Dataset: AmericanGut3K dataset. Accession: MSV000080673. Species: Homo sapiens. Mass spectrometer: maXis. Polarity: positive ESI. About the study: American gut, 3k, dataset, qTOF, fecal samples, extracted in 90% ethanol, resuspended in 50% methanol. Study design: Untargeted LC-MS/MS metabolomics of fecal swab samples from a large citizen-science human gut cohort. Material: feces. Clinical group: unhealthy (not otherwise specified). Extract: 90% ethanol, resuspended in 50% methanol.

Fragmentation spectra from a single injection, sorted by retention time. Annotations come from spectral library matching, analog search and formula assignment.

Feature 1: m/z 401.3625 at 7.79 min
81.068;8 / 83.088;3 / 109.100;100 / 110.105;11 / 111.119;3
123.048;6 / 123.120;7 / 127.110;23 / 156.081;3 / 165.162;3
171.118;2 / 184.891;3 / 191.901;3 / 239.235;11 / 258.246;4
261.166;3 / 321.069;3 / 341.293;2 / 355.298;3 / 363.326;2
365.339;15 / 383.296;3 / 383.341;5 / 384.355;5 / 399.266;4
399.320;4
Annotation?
Ion formula C24H49O4+; adduct and structure open. This ion alone may not settle the call. (p = 0.91).
Peak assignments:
- 365.339 C24H45O2+ loss of 2 H2O
- 109.100 C8H13+

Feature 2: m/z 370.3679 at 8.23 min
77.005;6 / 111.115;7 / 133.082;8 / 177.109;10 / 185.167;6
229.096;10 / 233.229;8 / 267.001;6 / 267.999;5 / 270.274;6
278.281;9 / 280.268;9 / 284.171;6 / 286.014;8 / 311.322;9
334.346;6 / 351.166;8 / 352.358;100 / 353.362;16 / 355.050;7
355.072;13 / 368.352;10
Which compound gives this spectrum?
Ion formula C23H48NO2+; adduct and structure open. (p = 0.96).
Peak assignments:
- 352.358 C23H46NO+ loss of H2O
- 334.346 C23H44N+ loss of 2 H2O

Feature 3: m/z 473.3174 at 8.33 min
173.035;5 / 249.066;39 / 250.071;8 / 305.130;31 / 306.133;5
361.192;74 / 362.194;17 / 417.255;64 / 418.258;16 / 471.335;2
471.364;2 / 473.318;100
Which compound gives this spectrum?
Likely formula C29H45O3P ([M+H]+, ion C29H46O3P+). Class: Benzene and substituted derivatives. (p = 0.93).
Peak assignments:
- 473.318 precursor
- 417.255 C25H38O3P+ loss of C4H8
- 361.192 C21H30O3P+ loss of C8H16
- 305.130 C17H22O3P+ loss of C12H24
- 249.066 C13H14O3P+
- 173.035 C7H10O3P+
Ranked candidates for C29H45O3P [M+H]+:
- 0.25 CC(C)(C)c1ccc(OP(C)(=O)Oc2ccc(C(C)(C)C)cc2C(C)(C)C)c(C(C)(C)C)c1
- 0.14 bis(2,4-ditert-butylphenyl) methyl phosphite, COP(Oc1ccc(C(C)(C)C)cc1C(C)(C)C)Oc1ccc(C(C)(C)C)cc1C(C)(C)C
- 0.11 Cc1cc(C(C)(C)C)c(OP(O)Oc2ccc(C(C)(C)C)cc2C(C)(C)C)c(C(C)(C)C)c1
- 0.50 other

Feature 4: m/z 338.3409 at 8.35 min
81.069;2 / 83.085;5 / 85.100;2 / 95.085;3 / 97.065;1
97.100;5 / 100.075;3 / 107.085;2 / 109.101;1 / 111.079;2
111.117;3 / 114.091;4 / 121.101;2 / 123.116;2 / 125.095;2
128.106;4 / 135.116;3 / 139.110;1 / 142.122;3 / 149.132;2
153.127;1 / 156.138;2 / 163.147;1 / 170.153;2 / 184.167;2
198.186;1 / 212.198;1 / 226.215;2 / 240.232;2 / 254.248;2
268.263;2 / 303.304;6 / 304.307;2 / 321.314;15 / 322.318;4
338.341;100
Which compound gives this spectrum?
C22H43NO, seen as [M+H]+: FA 22:1 amide. The chain is known only by its carbons and double bonds. Class: fatty acid amide.
Peak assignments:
- 338.341 precursor
- 321.314 C22H41O+ loss of NH3
- 303.304 C22H39+ loss of H2O + NH3
- 268.263 C17H34NO+ loss of C5H10
- 254.248 C16H32NO+ loss of C6H12
- 240.232 C15H30NO+ loss of C7H14
- 226.215 C14H28NO+ loss of C8H16
- 198.186 C12H24NO+ loss of C10H20
- 170.153 C10H20NO+ loss of C12H24
- 163.147 C12H19+ loss of C10H25NO
- 156.138 C9H18NO+ loss of C13H26
- 153.127 C10H17O+ loss of C12H27N
- 149.132 C11H17+ loss of C11H27NO
- 142.122 C8H16NO+ loss of C14H28
- 135.116 C10H15+
- 128.106 C7H14NO+
- 125.095 C8H13O+
- 123.116 C9H15+
- 121.101 C9H13+
- 114.091 C6H12NO+
- 111.117 C8H15+
- 109.101 C8H13+
- 107.085 C8H11+
- 100.075 C5H10NO+
- 97.065 C6H9O+
- 95.085 C7H11+
- 83.085 C6H11+
- 81.069 C6H9+

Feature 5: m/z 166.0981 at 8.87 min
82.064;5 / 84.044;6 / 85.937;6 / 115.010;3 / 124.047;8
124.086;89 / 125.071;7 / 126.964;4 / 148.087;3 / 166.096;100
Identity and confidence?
Likely formula C8H11N3O ([M+H]+, ion C8H12N3O+). Class: Organonitrogen compounds. (p = 0.96).
Peak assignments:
- 166.096 precursor
- 125.071 C6H9N2O+ loss of C2H3N
- 124.086 C6H10N3+ loss of C2H2O
- 84.044 C4H6NO+ loss of C4H6N2
Ranked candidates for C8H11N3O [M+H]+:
- 0.05 N-(4,6-dimethylpyrimidin-2-yl)acetamide, CC(=O)Nc1nc(C)cc(C)n1
- 0.05 N-(2,5-dimethylpyrimidin-4-yl)acetamide, CC(=O)Nc1nc(C)ncc1C (in silico)
- 0.90 other
